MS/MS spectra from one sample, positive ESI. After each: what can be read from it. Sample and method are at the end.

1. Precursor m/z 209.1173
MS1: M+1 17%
vs (over 70%): [135.0803 [C9H11O+ (loss of C3H6O2)],209.1172 [precursor]]
w (up to 10%): [51.8995,98.0092]
Result: The ion is C12H17O3+. Elutes at 24.9 min. Collision energy 23.

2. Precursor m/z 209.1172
vs (over 70%): [135.0804 [C9H11O+ (loss of C3H6O2)],209.1172 [precursor]]
w (up to 10%): [52.9000,73.0302,85.0734,106.1433]
Result: The ion is C12H17O3+. Elutes at 25.5 min. Collision energy 23.

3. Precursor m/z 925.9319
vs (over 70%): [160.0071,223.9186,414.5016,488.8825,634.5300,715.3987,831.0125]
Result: No annotation. Elutes at 25.5 min. Collision energy 23.

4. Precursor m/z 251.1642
vs (over 70%): [135.0807 [C9H11O+ (loss of C6H12O2)],251.1643 [precursor]]
s (30 to 70%): [171.1118,178.1940]
Result: The ion is C15H23O3+. Elutes at 25.5 min. Collision energy 23.

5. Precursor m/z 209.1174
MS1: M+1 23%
vs (over 70%): [135.0804 [C9H11O+ (loss of C3H6O2)],209.1172 [precursor]]
w (up to 10%): [119.0446,176.9030,178.9176]
Result: The ion is C12H17O3+. Elutes at 25.6 min. Collision energy 23.

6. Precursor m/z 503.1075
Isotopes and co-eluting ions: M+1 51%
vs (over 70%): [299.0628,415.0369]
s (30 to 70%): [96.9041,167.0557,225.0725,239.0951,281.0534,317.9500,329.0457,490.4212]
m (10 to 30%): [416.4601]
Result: Not annotated. Elutes at 25.8 min. Collision energy 23.

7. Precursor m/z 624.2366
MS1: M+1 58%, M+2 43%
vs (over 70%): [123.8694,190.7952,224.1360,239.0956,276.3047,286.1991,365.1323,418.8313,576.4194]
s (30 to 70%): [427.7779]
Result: Unassigned. Elutes at 25.9 min. Collision energy 23.

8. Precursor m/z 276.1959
vs (over 70%): [234.1856 [C15H24NO+ (loss of C2H2O)],276.1957 [precursor]]
s (30 to 70%): [246.1942,249.8075]
Result: The ion is C17H26NO2+. Elutes at 26.0 min. Collision energy 23.

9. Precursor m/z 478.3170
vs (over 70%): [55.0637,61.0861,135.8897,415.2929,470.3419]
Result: No confident match or formula. Elutes at 26.1 min. Collision energy 23.

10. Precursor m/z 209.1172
vs (over 70%): [135.0804 [C9H11O+ (loss of C3H6O2)],209.1172 [precursor]]
w (up to 10%): [118.8906,145.1422]
Result: The ion is C12H17O3+. Elutes at 26.2 min. Collision energy 23.

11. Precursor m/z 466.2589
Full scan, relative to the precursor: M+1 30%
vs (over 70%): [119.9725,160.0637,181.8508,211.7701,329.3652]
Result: Unassigned. Elutes at 26.3 min. Collision energy 23.

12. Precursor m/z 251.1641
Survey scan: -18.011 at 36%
vs (over 70%): [251.1643 [precursor]]
m (10 to 30%): [62.9081,96.1035,117.0912 [C6H13O2+ (loss of C9H10O)],135.0805 [C9H11O+ (loss of C6H12O2)]]
Result: The ion is C15H23O3+. Elutes at 26.3 min. Collision energy 23.

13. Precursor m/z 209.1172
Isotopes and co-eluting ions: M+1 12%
vs (over 70%): [135.0804 [C9H11O+ (loss of C3H6O2)],209.1172 [precursor]]
w (up to 10%): [176.9533,192.0333]
Result: The ion is C12H17O3+. Elutes at 26.4 min. Collision energy 23.

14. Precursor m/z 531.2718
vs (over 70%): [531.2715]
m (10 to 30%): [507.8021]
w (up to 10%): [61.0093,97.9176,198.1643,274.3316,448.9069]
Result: Unassigned. Elutes at 26.4 min. Collision energy 23.

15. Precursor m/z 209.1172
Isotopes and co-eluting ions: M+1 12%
vs (over 70%): [135.0804 [C9H11O+ (loss of C3H6O2)],209.1172 [precursor]]
Result: The ion is C12H17O3+. Elutes at 26.5 min. Collision energy 23.

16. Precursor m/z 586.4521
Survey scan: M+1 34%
vs (over 70%): [89.0597 [C4H9O2+],133.0858 [C6H13O3+]]
s (30 to 70%): [177.1124 [C8H17O4+],569.4255 [C29H61O10+ (loss of NH3)]]
m (10 to 30%): [266.7510,358.3326,389.0351,519.2725]
Result: C29H64NO10+; most likely C29H60O10 as [M+NH4]+. No structure assigned. Elutes at 26.6 min. Collision energy 23.
Structure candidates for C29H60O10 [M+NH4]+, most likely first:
CCCCCCCCCCCOCCOCCOCCOCCOCCOCCOCCOCCOCCO, p=45%
other, p=55%

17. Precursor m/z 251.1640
vs (over 70%): [251.1640 [precursor]]
s (30 to 70%): [135.0804 [C9H11O+ (loss of C6H12O2)]]
m (10 to 30%): [75.0441 [C3H7O2+ (loss of C12H16O)],117.0907 [C6H13O2+ (loss of C9H10O)]]
w (up to 10%): [111.9505,155.0294,241.1410,242.8128]
Result: The ion is C15H23O3+. Elutes at 26.6 min. Collision energy 23.

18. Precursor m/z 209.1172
vs (over 70%): [135.0804 [C9H11O+ (loss of C3H6O2)],209.1172 [precursor]]
w (up to 10%): [149.0235]
Result: The ion is C12H17O3+. Elutes at 26.7 min. Collision energy 23.

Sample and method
Organism or sample type: Homo sapiens
Acquired on: Thermo Orbitrap Exploris 240
Treatment: mock infection
Material: cultured fibroblast cells
Strain: HFF-hTERT fibroblasts
Time: 24 hours post infection
Sample: infection status: Uninfected; chromatography: Reversed phase; Phenomenex Kinetex C18 (100 x 2.1mm,2.6um)
Title: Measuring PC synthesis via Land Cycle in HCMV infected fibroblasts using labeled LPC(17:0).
